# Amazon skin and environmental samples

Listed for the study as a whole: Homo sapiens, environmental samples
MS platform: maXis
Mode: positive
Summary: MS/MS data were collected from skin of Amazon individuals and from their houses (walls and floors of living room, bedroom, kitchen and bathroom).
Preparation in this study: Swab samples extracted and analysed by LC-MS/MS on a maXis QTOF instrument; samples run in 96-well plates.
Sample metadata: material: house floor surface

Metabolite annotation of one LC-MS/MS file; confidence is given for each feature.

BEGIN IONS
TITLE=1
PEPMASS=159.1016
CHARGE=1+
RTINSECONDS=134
81.0692 17 C6H9+
85.0643 6 C5H9O+
95.0877 20
97.0626 18
97.9693 10
98.0686 6
99.0786 12
101.0640 8
106.9884 4
112.0859 8
113.0202 3
113.0941 7
113.9627 9
114.0943 11
114.9731 7
115.0541 4
116.9752 8
117.0351 8
123.0509 11
123.0773 3
123.1038 8
130.0550 8
130.1207 9
137.0573 13
139.0477 8
141.0525 6
141.0908 100 C8H13O2+
141.1276 3
141.9640 7
142.0905 9
142.9734 7
146.9588 6
148.0333 7
148.0768 3
156.9415 3
159.1030 7 C8H15O3+ (precursor)
END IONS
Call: The ion is C8H15O3+.

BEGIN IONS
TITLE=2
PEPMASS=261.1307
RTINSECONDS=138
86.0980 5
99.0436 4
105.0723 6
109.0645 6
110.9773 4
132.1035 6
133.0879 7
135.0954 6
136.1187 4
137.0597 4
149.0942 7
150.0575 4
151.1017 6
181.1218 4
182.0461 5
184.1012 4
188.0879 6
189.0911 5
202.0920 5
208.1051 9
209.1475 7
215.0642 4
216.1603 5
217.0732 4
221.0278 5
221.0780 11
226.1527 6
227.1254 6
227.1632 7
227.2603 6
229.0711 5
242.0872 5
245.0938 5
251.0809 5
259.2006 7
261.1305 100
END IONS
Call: Unknown.

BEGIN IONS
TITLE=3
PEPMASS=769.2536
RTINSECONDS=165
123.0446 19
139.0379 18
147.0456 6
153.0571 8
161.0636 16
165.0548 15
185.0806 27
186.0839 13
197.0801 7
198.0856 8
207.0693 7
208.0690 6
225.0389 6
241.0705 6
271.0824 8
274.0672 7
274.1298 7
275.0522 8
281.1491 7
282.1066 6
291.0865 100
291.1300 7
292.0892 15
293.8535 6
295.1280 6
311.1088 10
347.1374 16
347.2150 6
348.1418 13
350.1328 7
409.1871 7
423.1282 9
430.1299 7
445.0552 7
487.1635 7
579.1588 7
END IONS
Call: No annotation.

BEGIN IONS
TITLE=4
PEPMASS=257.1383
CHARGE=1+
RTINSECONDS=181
75.0456 8
83.0502 8 C5H7O+
95.0510 11
103.0564 9
105.0721 9
109.0651 8 C7H9O+
111.0813 16 C7H11O+
115.0797 10
123.0832 14
127.0704 11
133.0647 48 C9H9O+
134.0644 11
137.0600 100 C8H9O2+
138.0646 8
145.1041 8
147.0818 12
159.1053 9
161.0966 14 C11H13O+
163.0744 12 C10H11O2+
165.0909 76 C10H13O2+
166.0976 21
167.0851 8 C13H11+
177.0910 13 C11H13O2+
183.1024 31 C10H15O3+
197.1149 13
199.1092 9
205.1233 14
211.1321 15 C12H19O3+
221.1099 10
222.0871 9
222.1671 9
239.0590 10
239.1291 15 C13H19O4+
239.1605 8
241.0952 8
257.1377 33 C13H21O5+ (precursor)
END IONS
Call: Likely formula C13H20O5 ([M+H]+, ion C13H21O5+).
Chance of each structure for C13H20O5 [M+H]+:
- 41% 2-[4-(3-Hydroxypropyl)-2-methoxyphenoxy]-1,3-propanediol, COc1cc(CCCO)ccc1OC(CO)CO
- 59% not listed

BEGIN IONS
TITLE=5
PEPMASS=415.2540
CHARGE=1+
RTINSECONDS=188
89.0593 29 C4H9O2+
90.0632 4
103.0389 4
104.1044 4
123.1165 4
131.0688 6
133.0860 69 C6H13O3+
134.0889 8
175.0964 7 C8H15O4+
177.1115 52 C8H17O4+
178.1159 16
179.0700 4
182.0864 3
195.0925 3
214.1450 4
215.1392 5
221.1373 15 C10H21O5+
236.0682 3
239.1481 6 C10H23O6+
248.0938 3
266.0855 3
283.1786 4
309.1897 3 C14H29O7+
318.1897 3
320.1289 3
327.2034 14 C14H31O8+
353.1781 3
371.2238 12
372.2348 4
383.6693 3
396.2237 5
397.2357 4
399.1808 6
400.1856 4
413.2111 6
415.2543 100 C18H39O10+ (precursor)
END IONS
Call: C18H38O10, [M+H]+: Nonaethylene glycol or an isomer (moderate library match). OCCOCCOCCOCCOCCOCCOCCOCCOCCO

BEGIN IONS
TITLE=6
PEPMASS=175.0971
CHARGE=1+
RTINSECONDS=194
81.0674 6
83.0866 13
84.0897 6
87.0839 4
93.0674 6
95.0872 7
100.0770 5
103.0422 7
105.0111 3
110.1056 5
110.8934 4
111.0798 21 C7H11O+
112.0816 5
114.0518 5
117.0716 5
119.0872 4
121.0630 4
127.0390 4
129.0919 13 C7H13O2+
131.0840 4
139.0754 14 C8H11O2+
146.0707 3
150.0988 3
153.0629 5
154.0575 17
154.1544 4
154.1742 4
155.1062 4
156.0535 6
156.9713 5
156.9937 4
157.0858 100 C8H13O3+
158.0895 12
159.1734 4
163.9951 4
175.0967 68 C8H15O4+ (precursor)
END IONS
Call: Likely formula C8H14O4 ([M+H]+, ion C8H15O4+).

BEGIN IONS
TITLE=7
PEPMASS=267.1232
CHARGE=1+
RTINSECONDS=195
99.0416 3
131.0838 2
159.0818 9
161.0957 4 C11H13O+
173.0588 2
187.0748 12 C12H11O2+
188.0833 2
189.0896 5
190.0645 2
190.0924 3
191.1059 2
203.0701 4
204.0761 8
209.1164 3
216.0766 4
219.1018 6 C13H15O3+
221.1173 2
231.1001 5 C14H15O3+
237.1112 2
249.1130 100 C14H17O4+
249.1459 4
250.1148 14
267.1224 3 C14H19O5+ (precursor)
END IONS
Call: Likely formula C14H18O5 ([M+H]+, ion C14H19O5+).

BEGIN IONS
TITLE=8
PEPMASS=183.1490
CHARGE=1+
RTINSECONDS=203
85.0625 2
95.0494 2
95.0859 5 C7H11+
97.0291 2
107.0842 3
113.0582 2
119.0856 3
121.0653 3
122.1044 3
123.0438 4
123.0798 6 C8H11O+
123.1202 3
137.0619 4
137.0918 2
137.1341 3
139.0756 4
139.1061 2
141.0954 3
141.1299 3
141.9601 3
142.0644 3
147.0835 5
149.0970 2
150.0623 3
151.0454 4
152.0501 3
155.0732 3
156.1381 98 C9H18NO+
157.1405 12
160.0765 3
165.0909 8
165.1351 5
166.1330 3
167.1073 7
180.0771 3
183.1490 100 C10H19N2O+ (precursor)
END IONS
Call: Likely formula C10H18N2O ([M+H]+, ion C10H19N2O+).

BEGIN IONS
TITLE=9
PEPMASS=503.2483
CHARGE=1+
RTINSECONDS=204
107.0867 4
109.1011 8 C8H13+
119.0842 7
121.0989 5
123.1192 5
133.1003 43 C10H13+
135.0805 14 C9H11O+
135.1166 14 C10H15+
136.1209 8
137.0961 20 C9H13O+
137.1333 4
149.1324 7 C11H17+
151.0771 6
163.1480 4 C12H19+
165.1319 6
173.1324 7 C13H17+
175.0728 5
175.1463 15
176.1556 5
177.1128 4 C8H17O4+
178.0605 4
181.0491 12 C9H9O4+
182.0574 5
191.1439 62 C13H19O+
192.1467 9
193.1599 14 C13H21O+
209.1534 98 C13H21O2+
210.1552 12
211.0926 4
211.1694 100 C13H23O2+
212.1746 8
265.1031 5
291.1170 5
371.2055 16 C19H31O7+
372.2130 7
373.2240 20 C19H33O7+
END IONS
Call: Likely formula C24H38O11 ([M+H]+, ion C24H39O11+).

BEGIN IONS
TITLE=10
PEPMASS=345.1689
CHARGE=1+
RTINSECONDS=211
81.0691 12 C6H9+
91.0539 11 C7H7+
97.0631 17
97.1003 16 C7H13+
99.0435 12 C5H7O2+
99.0838 14
119.0915 11
123.0398 13
131.0485 13 C9H7O+
133.0640 42 C9H9O+
135.0814 12 C9H11O+
137.0600 100 C8H9O2+
145.0988 20
149.0937 13
155.1066 19 C9H15O2+
163.0759 36 C10H11O2+
172.1316 11
173.1237 12
178.1613 12
181.0500 34 C9H9O4+
189.1151 16
191.0384 12
206.0879 11
246.1093 13
251.1059 20 C17H15O2+
267.1567 11
273.1684 16
274.0769 13
281.1539 12 C19H21O2+
291.1941 34
293.1742 17
295.1323 32 C19H19O3+
296.1380 15
299.1421 11
309.2021 22
327.1586 28 C20H23O4+
END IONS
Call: The ion is C20H25O5+.
Chance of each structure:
- 10% 3,4-Divanillyltetrahydrofuran, COc1cc(CC2COCC2Cc2ccc(O)c(OC)c2)ccc1O as [M+H]+
- 5% Secoisolariciresinol, COc1cc(CC(CO)C(CO)Cc2ccc(O)c(OC)c2)ccc1O as [M+H-H2O]+
- 85% not listed

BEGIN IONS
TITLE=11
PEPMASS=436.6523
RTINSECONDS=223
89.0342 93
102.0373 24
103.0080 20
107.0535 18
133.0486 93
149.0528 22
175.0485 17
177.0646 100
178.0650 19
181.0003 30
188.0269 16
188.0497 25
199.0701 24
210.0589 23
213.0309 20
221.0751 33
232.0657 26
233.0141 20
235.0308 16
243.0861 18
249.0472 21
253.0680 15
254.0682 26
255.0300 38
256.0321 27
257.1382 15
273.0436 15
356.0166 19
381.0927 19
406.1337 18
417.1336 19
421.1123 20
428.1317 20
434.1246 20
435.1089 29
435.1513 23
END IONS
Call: No confident match or formula.

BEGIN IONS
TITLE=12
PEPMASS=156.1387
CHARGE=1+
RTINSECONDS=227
81.0710 6
84.0935 9
85.0655 25 C5H9O+
91.0518 11
95.0466 12
95.0866 37 C7H11+
96.0864 3
99.0819 15
104.9094 12
107.0861 16 C8H11+
109.1003 100 C8H13+
110.1036 50
110.9543 3
111.0737 11
112.1407 6
113.0922 9
113.9607 8
115.1117 12 C7H15O+
119.0851 25
120.0939 12 C9H12+•
121.1026 9
127.0773 21
127.1086 7
135.0885 9
137.0953 13
138.0960 15
139.0851 11
139.1126 14 C9H15O+
141.0639 4
156.1352 31
END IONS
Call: The ion is C9H18NO+.

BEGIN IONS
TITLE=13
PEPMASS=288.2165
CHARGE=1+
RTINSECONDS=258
97.0650 5 C6H9O+
98.0606 5 C5H8NO+
98.9841 5
123.1162 10 C9H15+
127.0770 6
133.0992 5
139.1106 5
143.1087 5
145.0896 6
150.1314 5
155.1054 5
163.1472 5 C12H19+
172.0475 5
173.1295 12
174.1383 6
183.1230 5
184.1333 5 C10H18NO2+
193.0964 6
202.1058 8
208.1770 6
209.1557 5
213.1626 6
216.1774 5
222.1223 5
227.0629 6
245.0810 5
251.1750 8
252.1943 37 C15H26NO2+
253.1991 5
264.1107 5
270.2063 100 C15H28NO3+
270.2432 5
271.2086 29
271.8366 6
286.2761 14
288.2170 43 C15H30NO4+ (precursor)
END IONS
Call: The ion is C15H30NO4+.

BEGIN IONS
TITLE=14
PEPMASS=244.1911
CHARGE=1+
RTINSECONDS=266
91.0531 2
95.0504 3
95.0854 5 C7H11+
97.1013 3
101.0608 4
107.0847 4
111.1156 3
113.0604 2
115.0750 3
121.1013 3
125.0973 2
131.0875 3
138.1301 3
149.1312 2
163.1475 8 C12H19+
164.1524 7
172.0986 3
173.1308 3
180.1744 10 C12H22N+
181.1584 8 C12H21O+
181.1779 3
183.1487 7
190.1569 3
191.1449 4
198.1849 9 C12H24NO+
205.1331 4
207.1387 4
208.1714 10
209.1502 4
221.0750 3
222.1197 2
225.1470 4
226.1810 100 C13H24NO2+
227.1807 13
236.1661 3
244.1891 10 C13H26NO3+ (precursor)
END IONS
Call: Likely formula C13H25NO3 ([M+H]+, ion C13H26NO3+).

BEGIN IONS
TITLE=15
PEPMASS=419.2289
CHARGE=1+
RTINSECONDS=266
83.0838 5
95.0872 7
97.1011 11 C7H13+
107.0830 9
111.0804 7 C7H11O+
125.0956 20 C8H13O+
129.0532 5
129.0938 4
135.0762 4
139.0764 7
153.0928 11
157.0850 13 C8H13O3+
171.1020 24 C9H15O3+
173.0636 4
177.0856 4
189.1129 12 C9H17O4+
210.2245 4
213.1127 62 C11H17O4+
214.1161 18
227.1288 76 C12H19O4+
228.1324 13
231.1232 49 C11H19O5+
232.1269 8
245.1379 58 C12H21O5+
246.1409 7
302.2842 7
335.1850 6 C19H27O5+
383.2081 32 C20H31O7+
384.2087 12
401.2182 100 C20H33O8+
402.2222 27
403.2212 8
417.2189 6
417.2453 10
417.2618 5
417.2685 6
END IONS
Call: The ion is C20H35O9+.

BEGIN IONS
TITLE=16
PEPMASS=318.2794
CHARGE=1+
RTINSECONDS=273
91.0542 7 C7H7+
92.0622 1
99.0772 1
107.0501 1
118.9462 1
128.0382 1
136.1115 1 C9H14N+
139.0733 1
142.1592 1
145.0999 1
149.0946 2
151.1114 1
153.1343 1
159.1208 1
163.0469 1
181.1244 1
184.1816 1
189.1745 1
212.2343 1
226.2170 21 C14H28NO+
227.2189 4
228.1009 1
228.2313 6 C14H30NO+
229.2516 1
233.1056 1
237.1846 1
243.1792 1
249.0907 1
265.2172 1
283.1783 1
300.2277 1
301.1675 1
302.1724 1
316.1929 1
316.6633 1
318.2806 100 C21H36NO+ (precursor)
END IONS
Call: The ion is C21H36NO+.

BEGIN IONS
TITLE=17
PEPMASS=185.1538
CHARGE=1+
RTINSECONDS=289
79.0520 3
83.0846 9 C6H11+
87.0784 3
91.0542 3
93.0703 6 C7H9+
95.0844 9
97.0654 7 C6H9O+
97.1009 4
99.0805 3
101.0591 3
107.0843 18
109.1027 7
110.1068 2
111.0800 8 C7H11O+
112.0861 2
115.0728 5
121.1023 3
123.1163 4 C9H15+
125.0989 4
125.1314 6
129.0965 2
139.1444 3
143.1054 5
149.1327 57 C11H17+
150.1358 9
151.1358 3
157.1410 5
167.1061 2
167.1434 100 C11H19O+
168.1476 9
185.1528 34 C11H21O2+ (precursor)
END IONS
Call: The ion is C11H21O2+.

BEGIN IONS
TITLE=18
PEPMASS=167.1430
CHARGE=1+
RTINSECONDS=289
81.0715 4
83.0466 3
83.0592 2
83.0864 6 C6H11+
84.0843 2
85.0624 1
91.0520 3
93.0706 3 C7H9+
95.0847 4 C7H11+
97.0633 5
99.0851 2
105.0661 3
107.0877 7
109.0592 3
109.1003 11 C8H13+
111.0805 4 C7H11O+
121.1015 9 C9H13+
122.1066 4
123.0773 3
123.1159 6 C9H15+
124.0873 5
125.0975 3
125.1363 4
131.0863 3
137.9898 3
139.1084 3
143.8924 1
147.1179 3
149.0120 1
149.0921 3
149.1329 55 C11H17+
150.0952 1
150.1341 3
154.0706 5
167.1428 100 C11H19O+ (precursor)
END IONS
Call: The ion is C11H19O+. Possibly formed in the source.
